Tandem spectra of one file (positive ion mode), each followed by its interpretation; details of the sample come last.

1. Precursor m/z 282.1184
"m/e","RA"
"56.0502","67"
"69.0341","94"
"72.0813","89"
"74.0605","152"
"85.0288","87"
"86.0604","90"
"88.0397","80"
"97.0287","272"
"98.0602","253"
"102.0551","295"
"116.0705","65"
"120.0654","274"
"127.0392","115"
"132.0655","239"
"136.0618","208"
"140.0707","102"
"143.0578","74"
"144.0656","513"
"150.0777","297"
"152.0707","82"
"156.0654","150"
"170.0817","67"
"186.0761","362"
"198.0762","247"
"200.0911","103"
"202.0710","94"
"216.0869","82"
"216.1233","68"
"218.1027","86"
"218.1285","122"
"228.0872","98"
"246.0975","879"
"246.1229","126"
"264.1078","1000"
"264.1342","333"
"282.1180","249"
Ion formula C10H20NO8+; adduct and structure open.

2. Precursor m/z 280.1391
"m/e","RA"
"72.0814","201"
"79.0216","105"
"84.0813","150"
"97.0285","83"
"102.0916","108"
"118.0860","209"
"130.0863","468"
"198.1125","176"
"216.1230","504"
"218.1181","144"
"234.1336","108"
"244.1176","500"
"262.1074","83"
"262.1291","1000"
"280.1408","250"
Ion formula C11H22NO7+; adduct and structure open. Likely class: Carboxylic acids and derivatives.

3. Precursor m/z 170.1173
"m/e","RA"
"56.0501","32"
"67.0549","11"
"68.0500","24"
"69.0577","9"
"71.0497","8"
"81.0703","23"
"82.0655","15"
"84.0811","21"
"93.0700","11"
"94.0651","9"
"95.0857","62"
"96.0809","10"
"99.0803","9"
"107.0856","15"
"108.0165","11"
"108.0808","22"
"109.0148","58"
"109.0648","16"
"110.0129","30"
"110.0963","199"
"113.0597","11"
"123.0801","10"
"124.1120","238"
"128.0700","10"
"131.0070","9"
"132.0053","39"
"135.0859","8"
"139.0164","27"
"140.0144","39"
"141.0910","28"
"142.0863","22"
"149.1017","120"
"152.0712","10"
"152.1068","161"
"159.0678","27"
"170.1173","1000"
Likely formula C9H15NO2 ([M+H]+, ion C9H16NO2+).

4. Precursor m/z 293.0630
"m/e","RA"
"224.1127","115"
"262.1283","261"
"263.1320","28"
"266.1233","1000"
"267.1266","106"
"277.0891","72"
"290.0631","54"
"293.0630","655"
No confident match or formula.

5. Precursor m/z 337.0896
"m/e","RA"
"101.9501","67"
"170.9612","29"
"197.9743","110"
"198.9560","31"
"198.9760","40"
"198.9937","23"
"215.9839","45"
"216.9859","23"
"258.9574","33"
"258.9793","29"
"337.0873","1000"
No confident match or formula.

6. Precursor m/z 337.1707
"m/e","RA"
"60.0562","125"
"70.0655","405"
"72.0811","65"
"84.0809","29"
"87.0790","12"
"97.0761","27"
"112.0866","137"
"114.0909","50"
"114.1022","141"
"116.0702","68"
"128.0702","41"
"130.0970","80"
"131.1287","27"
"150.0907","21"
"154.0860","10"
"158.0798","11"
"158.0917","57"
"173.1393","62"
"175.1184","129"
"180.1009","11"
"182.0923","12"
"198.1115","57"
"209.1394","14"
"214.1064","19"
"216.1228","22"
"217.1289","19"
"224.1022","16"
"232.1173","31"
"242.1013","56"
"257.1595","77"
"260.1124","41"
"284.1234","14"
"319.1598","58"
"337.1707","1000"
Likely formula C12H24N4O7 ([M+H]+, ion C12H25N4O7+).
Chance of each structure for C12H24N4O7 [M+H]+: N2-Fructopyranosylarginine, N=C(N)NCCCC(NCC1(O)OCC(O)C(O)C1O)C(=O)O, p=22%; NC(N)=NCCCC(NCC(=O)C(O)C(O)C(O)CO)C(=O)O, p=9%; NC(N)=NCCCC(NC1C(O)OC(CO)C(O)C1O)C(=O)O, p=5%; other, p=64%

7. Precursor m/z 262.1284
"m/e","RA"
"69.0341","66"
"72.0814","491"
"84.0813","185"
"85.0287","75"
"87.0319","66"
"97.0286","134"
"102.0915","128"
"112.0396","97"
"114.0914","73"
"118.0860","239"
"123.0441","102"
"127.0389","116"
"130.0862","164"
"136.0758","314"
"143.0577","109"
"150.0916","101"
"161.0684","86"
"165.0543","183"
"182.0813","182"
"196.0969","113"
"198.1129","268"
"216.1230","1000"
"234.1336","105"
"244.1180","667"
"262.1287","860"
Ion formula C11H20NO6+; adduct and structure open. Likely class: Carboxylic acids and derivatives. Possibly an in-source product of scan 2.

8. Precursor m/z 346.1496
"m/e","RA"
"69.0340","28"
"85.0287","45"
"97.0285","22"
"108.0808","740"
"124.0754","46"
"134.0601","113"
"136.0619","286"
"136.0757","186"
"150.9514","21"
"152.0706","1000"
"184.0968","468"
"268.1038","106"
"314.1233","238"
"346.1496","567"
Likely formula C15H23NO8 ([M+H]+, ion C15H24NO8+). Likely class: Pyridines and derivatives.
Chance of each structure for C15H23NO8 [M+H]+: COCc1c(COC2OC(CO)C(O)C(O)C2O)cnc(C)c1O (in silico), p=17%; COCc1c(CO)cnc(C)c1OC1OC(CO)C(O)C(O)C1O, p=9%; other, p=74%
